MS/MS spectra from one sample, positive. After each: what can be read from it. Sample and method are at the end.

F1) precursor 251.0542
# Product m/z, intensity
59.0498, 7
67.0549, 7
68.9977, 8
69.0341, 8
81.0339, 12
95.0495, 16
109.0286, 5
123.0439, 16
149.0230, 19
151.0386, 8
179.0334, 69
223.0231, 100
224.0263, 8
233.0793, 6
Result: C12H11O6+; most likely C12H10O6 as [M+H]+. No structure assigned. Class: Benzopyrans. Estimated probability 0.99. RT = 8.2 min.
Peak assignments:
223.0231 C10H7O6+ (C2H4 lost)
179.0334 C9H7O4+ (C3H4O2 lost)
151.0386 C8H7O3+
149.0230 C8H5O3+
123.0439 C7H7O2+
109.0286 C6H5O2+
95.0495 C6H7O+
81.0339 C5H5O+
69.0341 C4H5O+
68.9977 C3HO2+
67.0549 C5H7+

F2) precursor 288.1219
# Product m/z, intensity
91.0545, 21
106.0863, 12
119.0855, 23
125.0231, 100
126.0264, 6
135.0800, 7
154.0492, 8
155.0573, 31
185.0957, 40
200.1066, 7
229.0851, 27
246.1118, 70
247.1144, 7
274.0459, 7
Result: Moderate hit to Pyrophen, COc1cc(C(Cc2ccccc2)NC(C)=O)oc(=O)c1; C16H17NO4 as [M+H]+. The formula is firmer than the structure. (Phenylpropanoids and polyketides / Kavalactones). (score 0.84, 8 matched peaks). RT = 8.2 min.
Peak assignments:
246.1118 C14H16NO3+ (C2H2O lost)
229.0851 C14H13O3+ (C2H5NO lost)
200.1066 C13H14NO+ (C3H4O3 lost)
185.0957 C13H13O+
155.0573 C7H9NO3+•
154.0492 C7H8NO3+
125.0231 C6H5O3+
91.0545 C7H7+

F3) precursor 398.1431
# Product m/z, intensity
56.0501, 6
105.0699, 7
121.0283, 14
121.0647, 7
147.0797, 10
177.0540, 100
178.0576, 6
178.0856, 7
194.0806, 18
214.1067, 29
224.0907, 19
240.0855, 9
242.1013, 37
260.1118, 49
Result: The ion is C18H24NO9+. Class: Carboxylic acids and derivatives. Estimated probability 1.00. RT = 8.2 min.
Peak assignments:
260.1118 C11H18NO6+
242.1013 C11H16NO5+
240.0855 C11H14NO5+
224.0907 C11H14NO4+
214.1067 C10H16NO4+
194.0806 C10H12NO3+
178.0856 C10H12NO2+
177.0540 C10H9O3+
147.0797 C10H11O+
121.0647 C8H9O+
121.0283 C7H5O2+
105.0699 C8H9+
56.0501 C3H6N+

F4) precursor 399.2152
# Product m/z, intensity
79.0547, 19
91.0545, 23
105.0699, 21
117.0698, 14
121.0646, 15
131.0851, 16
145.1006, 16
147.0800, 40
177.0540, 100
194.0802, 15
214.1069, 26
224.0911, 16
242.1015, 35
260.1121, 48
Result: The ion is C24H31O5+. Estimated probability 0.95. RT = 8.2 min.
Peak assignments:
177.0540 C10H9O3+
147.0800 C10H11O+
145.1006 C11H13+
131.0851 C10H11+
121.0646 C8H9O+
117.0698 C9H9+
105.0699 C8H9+
91.0545 C7H7+
79.0547 C6H7+

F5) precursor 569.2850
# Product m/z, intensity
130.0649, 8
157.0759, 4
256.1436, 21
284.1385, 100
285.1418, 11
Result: The ion is C32H37N6O4+. Estimated probability 1.00. RT = 8.2 min.
Peak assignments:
284.1385 C16H18N3O2+
256.1436 C15H18N3O+
157.0759 C10H9N2+
130.0649 C9H8N+

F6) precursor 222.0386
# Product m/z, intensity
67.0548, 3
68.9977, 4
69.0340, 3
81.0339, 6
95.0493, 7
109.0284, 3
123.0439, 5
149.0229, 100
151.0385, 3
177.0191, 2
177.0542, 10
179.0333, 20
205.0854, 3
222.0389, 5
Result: Ion formula probably C10H8NO5+. Estimated probability 0.81. RT = 8.3 min.
Peak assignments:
222.0389 C10H8NO5+ precursor
179.0333 C9H7O4+ (HNCO lost)
149.0229 C8H5O3+ (C2H3NO2 lost)
123.0439 C7H7O2+ (C3HNO3 lost)
81.0339 C5H5O+

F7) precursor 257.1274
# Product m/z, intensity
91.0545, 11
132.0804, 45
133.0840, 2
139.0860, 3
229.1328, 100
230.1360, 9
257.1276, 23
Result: The ion is C15H17N2O2+. Estimated probability 1.00. RT = 8.3 min.
Peak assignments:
257.1276 C15H17N2O2+ precursor
229.1328 C14H17N2O+ (CO lost)
132.0804 C9H10N+
91.0545 C7H7+

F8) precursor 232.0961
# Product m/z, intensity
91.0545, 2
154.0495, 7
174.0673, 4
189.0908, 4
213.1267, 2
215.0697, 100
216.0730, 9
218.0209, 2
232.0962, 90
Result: Ion formula probably C13H14NO3+. Estimated probability 0.84. RT = 8.3 min.
Peak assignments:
232.0962 C13H14NO3+ precursor
215.0697 C13H11O3+ (NH3 lost)
189.0908 C12H13O2+ (HNCO lost)
154.0495 C7H8NO3+ (C6H6 lost)

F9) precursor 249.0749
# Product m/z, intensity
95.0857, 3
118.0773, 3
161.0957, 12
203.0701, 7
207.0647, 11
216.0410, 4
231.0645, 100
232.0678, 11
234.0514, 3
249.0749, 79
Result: The ion is C13H13O5+. Estimated probability 1.00. RT = 8.3 min.
Peak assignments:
249.0749 C13H13O5+ precursor
231.0645 C13H11O4+ (H2O lost)
207.0647 C11H11O4+ (C2H2O lost)
203.0701 C12H11O3+ (CH2O2 lost)
161.0957 C11H13O+ (C2O4 lost)

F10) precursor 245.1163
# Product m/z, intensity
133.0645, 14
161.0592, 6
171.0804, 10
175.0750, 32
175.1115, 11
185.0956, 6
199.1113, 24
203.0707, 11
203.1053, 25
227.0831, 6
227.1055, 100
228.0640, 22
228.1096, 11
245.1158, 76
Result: The ion is C15H17O3+. Estimated probability 1.00. RT = 8.3 min.
Peak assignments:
245.1158 C15H17O3+ precursor
227.1055 C15H15O2+ (H2O lost)
203.0707 C12H11O3+ (C3H6 lost)
199.1113 C14H15O+ (CH2O2 lost)
185.0956 C13H13O+ (C2H4O2 lost)
175.1115 C12H15O+ (C3H2O2 lost)
175.0750 C11H11O2+ (C4H6O lost)
171.0804 C12H11O+ (C3H6O2 lost)
161.0592 C10H9O2+ (C5H8O lost)
133.0645 C9H9O+

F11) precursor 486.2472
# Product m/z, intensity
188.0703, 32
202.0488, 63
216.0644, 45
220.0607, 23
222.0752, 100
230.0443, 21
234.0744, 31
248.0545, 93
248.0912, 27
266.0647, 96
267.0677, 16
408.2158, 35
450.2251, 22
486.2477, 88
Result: Ion formula probably C27H36NO7+. This ion alone may not settle the call. Estimated probability 0.51. RT = 8.3 min.
Peak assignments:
486.2477 C27H36NO7+ precursor
450.2251 C27H32NO5+ (2 H2O lost)
408.2158 C25H30NO4+ (C2H6O3 lost)
266.0647 C12H12NO6+
248.0912 C13H14NO4+
248.0545 C12H10NO5+
230.0443 C12H8NO4+
222.0752 C11H12NO4+
220.0607 C11H10NO4+
216.0644 C12H10NO3+
202.0488 C11H8NO3+
188.0703 C11H10NO2+

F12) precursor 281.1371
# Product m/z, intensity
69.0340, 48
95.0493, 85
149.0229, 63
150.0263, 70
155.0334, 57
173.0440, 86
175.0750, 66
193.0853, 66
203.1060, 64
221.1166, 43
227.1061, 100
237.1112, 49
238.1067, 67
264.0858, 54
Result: C15H21O5+; most likely C15H20O5 as [M+H]+. No structure assigned. Estimated probability 0.92. RT = 8.4 min.
Peak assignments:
237.1112 C13H17O4+ (C2H4O lost)
227.1061 C15H15O2+ (3 H2O lost)
221.1166 C13H17O3+ (C2H4O2 lost)
203.1060 C13H15O2+ (C2H6O3 lost)
193.0853 C11H13O3+ (C4H8O2 lost)
175.0750 C11H11O2+
173.0440 C7H9O5+
155.0334 C7H7O4+
149.0229 C8H5O3+
95.0493 C6H7O+
69.0340 C4H5O+

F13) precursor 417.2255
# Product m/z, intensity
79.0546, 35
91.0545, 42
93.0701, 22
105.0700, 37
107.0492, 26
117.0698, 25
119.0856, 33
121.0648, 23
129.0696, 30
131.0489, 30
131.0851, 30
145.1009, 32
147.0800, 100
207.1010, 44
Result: C24H33O6+; most likely C24H32O6 as [M+H]+. No structure assigned. Estimated probability 0.82. RT = 8.4 min.
Peak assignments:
207.1010 C12H15O3+
147.0800 C10H11O+
145.1009 C11H13+
131.0851 C10H11+
131.0489 C9H7O+
129.0696 C10H9+
121.0648 C8H9O+
119.0856 C9H11+
117.0698 C9H9+
107.0492 C7H7O+
105.0700 C8H9+
93.0701 C7H9+
91.0545 C7H7+
79.0546 C6H7+

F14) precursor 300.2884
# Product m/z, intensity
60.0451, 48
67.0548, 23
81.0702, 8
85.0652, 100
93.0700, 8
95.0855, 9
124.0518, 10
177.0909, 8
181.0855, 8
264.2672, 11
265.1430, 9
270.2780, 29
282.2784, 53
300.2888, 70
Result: The ion is C18H38NO2+. Estimated probability 0.99. RT = 8.4 min.
Peak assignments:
300.2888 C18H38NO2+ precursor
282.2784 C18H36NO+ (H2O lost)
270.2780 C17H36NO+ (CH2O lost)
264.2672 C18H34N+ (2 H2O lost)
95.0855 C7H11+
93.0700 C7H9+
85.0652 C5H9O+
81.0702 C6H9+
67.0548 C5H7+
60.0451 C2H6NO+

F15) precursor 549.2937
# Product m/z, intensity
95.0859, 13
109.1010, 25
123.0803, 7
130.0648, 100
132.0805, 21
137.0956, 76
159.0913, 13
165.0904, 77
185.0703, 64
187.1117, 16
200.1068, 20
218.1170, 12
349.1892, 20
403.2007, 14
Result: C32H41N2O6+; most likely C32H40N2O6 as [M+H]+. No structure assigned. Estimated probability 0.97. RT = 8.4 min.
Possible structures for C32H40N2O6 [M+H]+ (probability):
cytoglobosin H, CC1=CC(C)CC=CC2C(O)C(C)(O)C(C)C3C(Cc4c[nH]c5ccccc45)NC(=O)C23C(=O)CCC(O)C1=O: 0.12
not listed: 0.88
Peak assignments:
403.2007 C25H27N2O3+
349.1892 C22H25N2O2+
218.1170 C13H16NO2+
200.1068 C13H14NO+
187.1117 C13H15O+
185.0703 C11H9N2O+
165.0904 C10H13O2+
159.0913 C10H11N2+
137.0956 C9H13O+
132.0805 C9H10N+
130.0648 C9H8N+
123.0803 C8H11O+
109.1010 C8H13+
95.0859 C7H11+

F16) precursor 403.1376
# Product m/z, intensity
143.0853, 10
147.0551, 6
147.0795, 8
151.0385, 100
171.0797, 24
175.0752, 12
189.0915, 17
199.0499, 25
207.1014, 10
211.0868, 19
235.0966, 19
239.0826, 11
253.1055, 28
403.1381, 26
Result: C21H23O8+; most likely C21H22O8 as [M+H]+. No structure assigned. Estimated probability 0.96. RT = 8.4 min.
Peak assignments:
403.1381 C21H23O8+ precursor
253.1055 C13H17O5+
235.0966 C13H15O4+
207.1014 C12H15O3+
189.0915 C12H13O2+
175.0752 C11H11O2+
171.0797 C12H11O+
151.0385 C8H7O3+
147.0795 C10H11O+
143.0853 C11H11+

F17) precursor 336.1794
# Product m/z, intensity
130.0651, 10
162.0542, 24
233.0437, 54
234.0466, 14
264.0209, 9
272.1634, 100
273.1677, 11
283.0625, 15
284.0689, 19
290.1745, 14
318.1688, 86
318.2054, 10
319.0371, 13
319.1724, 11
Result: The ion is C18H26NO5+. Estimated probability 0.97. RT = 8.4 min.
Peak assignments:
318.1688 C18H24NO4+ (H2O lost)
290.1745 C17H24NO3+ (CH2O2 lost)
272.1634 C17H22NO2+ (CH2O2 + H2O lost)
162.0542 C9H8NO2+
130.0651 C9H8N+

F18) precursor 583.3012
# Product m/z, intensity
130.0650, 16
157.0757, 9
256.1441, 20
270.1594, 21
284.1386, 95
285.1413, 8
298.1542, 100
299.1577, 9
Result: The ion is C33H39N6O4+. Class: Indoles and derivatives. Estimated probability 1.00. RT = 8.4 min.
Peak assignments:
298.1542 C17H20N3O2+
284.1386 C16H18N3O2+
270.1594 C16H20N3O+
256.1441 C15H18N3O+
157.0757 C10H9N2+
130.0650 C9H8N+

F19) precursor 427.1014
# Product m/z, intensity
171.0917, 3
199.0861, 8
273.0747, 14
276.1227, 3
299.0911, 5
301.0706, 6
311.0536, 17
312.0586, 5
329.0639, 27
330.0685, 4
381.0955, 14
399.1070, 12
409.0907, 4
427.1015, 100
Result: The ion is C22H19O9+. Estimated probability 0.98. RT = 8.4 min.
Peak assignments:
427.1015 C22H19O9+ precursor
409.0907 C22H17O8+ (H2O lost)
399.1070 C21H19O8+ (CO lost)
381.0955 C21H17O7+ (CH2O2 lost)
329.0639 C17H13O7+ (C5H6O2 lost)
311.0536 C17H11O6+
301.0706 C16H13O6+
299.0911 C17H15O5+
273.0747 C15H13O5+

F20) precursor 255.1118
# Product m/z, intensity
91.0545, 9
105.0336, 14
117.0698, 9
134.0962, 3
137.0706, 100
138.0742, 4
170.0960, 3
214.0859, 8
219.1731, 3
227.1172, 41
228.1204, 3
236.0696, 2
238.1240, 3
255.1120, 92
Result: The ion is C15H15N2O2+. Estimated probability 0.97. RT = 8.4 min.
Peak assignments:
255.1120 C15H15N2O2+ precursor
227.1172 C14H15N2O+ (CO lost)
214.0859 C13H12NO2+ (C2H3N lost)
137.0706 C7H9N2O+
117.0698 C9H9+
105.0336 C7H5O+
91.0545 C7H7+

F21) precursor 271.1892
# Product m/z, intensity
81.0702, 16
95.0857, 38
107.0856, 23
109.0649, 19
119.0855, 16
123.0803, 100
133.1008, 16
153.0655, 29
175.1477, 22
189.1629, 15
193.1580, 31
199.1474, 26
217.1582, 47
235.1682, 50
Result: C15H27O4+; most likely C15H26O4 as [M+H]+. No structure assigned. Estimated probability 0.84. RT = 8.5 min.
Peak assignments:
235.1682 C15H23O2+ (2 H2O lost)
217.1582 C15H21O+ (3 H2O lost)
199.1474 C15H19+ (H8O4 lost)
193.1580 C13H21O+ (C2H6O3 lost)
189.1629 C14H21+ (CH6O4 lost)
175.1477 C13H19+ (C2H8O4 lost)
133.1008 C10H13+
123.0803 C8H11O+
119.0855 C9H11+
109.0649 C7H9O+
107.0856 C8H11+
95.0857 C7H11+
81.0702 C6H9+

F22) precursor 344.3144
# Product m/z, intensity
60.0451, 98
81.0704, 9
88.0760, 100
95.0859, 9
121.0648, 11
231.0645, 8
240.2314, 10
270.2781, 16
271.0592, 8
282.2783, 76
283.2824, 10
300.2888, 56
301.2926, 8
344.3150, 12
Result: The ion is C20H42NO3+. Estimated probability 0.98. RT = 8.5 min.
Peak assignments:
344.3150 C20H42NO3+ precursor
300.2888 C18H38NO2+ (C2H4O lost)
282.2783 C18H36NO+ (C2H6O2 lost)
270.2781 C17H36NO+ (C3H6O2 lost)
240.2314 C15H30NO+
121.0648 C8H9O+
95.0859 C7H11+
88.0760 C4H10NO+
81.0704 C6H9+
60.0451 C2H6NO+

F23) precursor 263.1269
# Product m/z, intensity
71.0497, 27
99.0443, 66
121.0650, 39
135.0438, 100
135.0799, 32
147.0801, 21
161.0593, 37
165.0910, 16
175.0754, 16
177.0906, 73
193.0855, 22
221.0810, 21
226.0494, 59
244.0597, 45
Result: The ion is C15H19O4+. Estimated probability 0.99. RT = 8.5 min.
Peak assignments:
221.0810 C12H13O4+ (C3H6 lost)
193.0855 C11H13O3+ (C4H6O lost)
177.0906 C11H13O2+ (C4H6O2 lost)
175.0754 C11H11O2+ (C4H8O2 lost)
165.0910 C10H13O2+ (C5H6O2 lost)
161.0593 C10H9O2+
147.0801 C10H11O+
135.0799 C9H11O+
135.0438 C8H7O2+
121.0650 C8H9O+
99.0443 C5H7O2+
71.0497 C4H7O+

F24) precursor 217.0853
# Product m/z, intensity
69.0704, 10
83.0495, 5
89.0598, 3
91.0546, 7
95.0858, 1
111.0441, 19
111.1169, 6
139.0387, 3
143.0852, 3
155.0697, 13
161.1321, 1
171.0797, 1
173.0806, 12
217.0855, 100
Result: The ion is C13H13O3+. Estimated probability 0.99. RT = 8.5 min.
Peak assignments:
217.0855 C13H13O3+ precursor
171.0797 C12H11O+ (CH2O2 lost)
143.0852 C11H11+ (C2H2O3 lost)
139.0387 C7H7O3+ (C6H6 lost)
111.0441 C6H7O2+
91.0546 C7H7+
83.0495 C5H7O+
69.0704 C5H9+

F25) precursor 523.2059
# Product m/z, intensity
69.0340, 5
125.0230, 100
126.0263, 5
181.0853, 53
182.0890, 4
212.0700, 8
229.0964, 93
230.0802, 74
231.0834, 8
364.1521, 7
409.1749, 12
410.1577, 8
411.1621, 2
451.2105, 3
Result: The ion is C28H31N2O8+. This ion alone may not settle the call. Estimated probability 0.91. RT = 8.5 min.
Peak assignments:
410.1577 C23H24NO6+
409.1749 C23H25N2O5+
364.1521 C22H22NO4+
230.0802 C13H12NO3+
229.0964 C13H13N2O2+
212.0700 C13H10NO2+
181.0853 C10H13O3+
125.0230 C6H5O3+
69.0340 C4H5O+

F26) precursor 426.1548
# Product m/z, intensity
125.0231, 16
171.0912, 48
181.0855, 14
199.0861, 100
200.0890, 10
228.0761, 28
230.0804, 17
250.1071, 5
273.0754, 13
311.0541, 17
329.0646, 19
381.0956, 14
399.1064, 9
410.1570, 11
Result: The ion is C24H20N5O3+. Class: Diazanaphthalenes. Estimated probability 1.00. RT = 8.6 min.
Possible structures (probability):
BRD-K35234321-001-01-9, CC1C(=O)N2c3ccccc3C3(O)CC4C(=O)NC(C)(c5nc6ccccc6c(=O)n54)N1C23 as [M+H-H2O]+: 0.33
Fumiquinazoline, CC1NC2N(C1=O)c1ccccc1C21CC2C(=O)NC(C)(O1)c1nc3ccccc3c(=O)n12 as [M+H-H2O]+: 0.13
O=C1NC2c3nc4ccccc4c(=O)n3C1CC21c2ccccc2N2C(=O)C3(CC3)NC21 as [M+H]+ (in silico): 0.04
not listed: 0.50
Peak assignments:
273.0754 C16H9N4O+
230.0804 C13H12NO3+
228.0761 C12H10N3O2+
199.0861 C12H11N2O+
181.0855 C10H13O3+
171.0912 C11H11N2+
125.0231 C6H5O3+

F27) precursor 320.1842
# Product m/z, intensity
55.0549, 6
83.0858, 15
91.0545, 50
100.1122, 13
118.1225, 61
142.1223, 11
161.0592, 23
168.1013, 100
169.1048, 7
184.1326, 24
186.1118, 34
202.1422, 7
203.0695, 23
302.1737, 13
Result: The ion is C18H26NO4+. Class: Benzene and substituted derivatives. Estimated probability 1.00. RT = 8.6 min.
Peak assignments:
302.1737 C18H24NO3+ (H2O lost)
203.0695 C12H11O3+
186.1118 C9H16NO3+
184.1326 C10H18NO2+
168.1013 C9H14NO2+
161.0592 C10H9O2+
142.1223 C8H16NO+
118.1225 C6H16NO+
100.1122 C6H14N+
91.0545 C7H7+
83.0858 C6H11+
55.0549 C4H7+

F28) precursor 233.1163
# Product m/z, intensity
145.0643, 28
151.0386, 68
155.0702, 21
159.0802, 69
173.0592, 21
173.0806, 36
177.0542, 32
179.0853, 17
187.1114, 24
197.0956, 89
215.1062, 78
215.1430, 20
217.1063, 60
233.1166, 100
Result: The ion is C14H17O3+. Estimated probability 1.00. RT = 8.6 min.
Peak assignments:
233.1166 C14H17O3+ precursor
215.1062 C14H15O2+ (H2O lost)
197.0956 C14H13O+ (2 H2O lost)
187.1114 C13H15O+ (CH2O2 lost)
179.0853 C14H11+ (3 H2O lost)
177.0542 C10H9O3+ (C4H8 lost)
173.0592 C11H9O2+ (C3H8O lost)
159.0802 C11H11O+ (C3H6O2 lost)
155.0702 C8H11O3+ (C6H6 lost)
151.0386 C8H7O3+ (C6H10 lost)
145.0643 C10H9O+ (C4H8O2 lost)

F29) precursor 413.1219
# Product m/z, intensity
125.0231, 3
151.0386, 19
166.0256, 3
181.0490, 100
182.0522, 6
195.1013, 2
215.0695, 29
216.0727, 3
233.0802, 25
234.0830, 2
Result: C22H21O8+; most likely C22H20O8 as [M+H]+. No structure assigned. Estimated probability 0.98. RT = 8.7 min.
Possible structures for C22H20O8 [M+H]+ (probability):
4'-hydroxy-3'-methoxy-(S)-mitorubrin, CC=CC1=CC2=CC(=O)C(C)(OC(=O)c3c(C)cc(O)c(O)c3OC)C(=O)C2=CO1: 0.30
6'-hydroxy-3'-methoxy-mitorubrin, CC=CC1=CC2=CC(=O)C(C)(OC(=O)c3c(OC)cc(O)c(O)c3C)C(=O)C2=CO1: 0.05
not listed: 0.65
Peak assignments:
233.0802 C13H13O4+
215.0695 C13H11O3+
181.0490 C9H9O4+
151.0386 C8H7O3+

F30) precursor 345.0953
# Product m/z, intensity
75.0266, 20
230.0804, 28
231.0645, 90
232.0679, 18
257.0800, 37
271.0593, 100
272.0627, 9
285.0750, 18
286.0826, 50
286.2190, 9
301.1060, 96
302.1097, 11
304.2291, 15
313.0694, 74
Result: Formula C18H16O7, ion [M+H]+. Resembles Trypacidin (COC(=O)C1=CC(=O)C=C(OC)C12Oc1cc(C)cc(OC)c1C2=O) but not peak for peak; possibly an isomer. (Organoheterocyclic compounds > Benzofurans). RT = 8.7 min.
Peak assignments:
313.0694 C17H13O6+ (CH4O lost)
301.1060 C17H17O5+ (CO2 lost)
286.0826 C16H14O5+•
285.0750 C16H13O5+ (C2H4O2 lost)
271.0593 C15H11O5+ (C3H6O2 lost)
257.0800 C15H13O4+ (C3H4O3 lost)

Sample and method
Listed for the study as a whole: Bacteria, Fungi
Acquired on: Q Exactive Plus
Sample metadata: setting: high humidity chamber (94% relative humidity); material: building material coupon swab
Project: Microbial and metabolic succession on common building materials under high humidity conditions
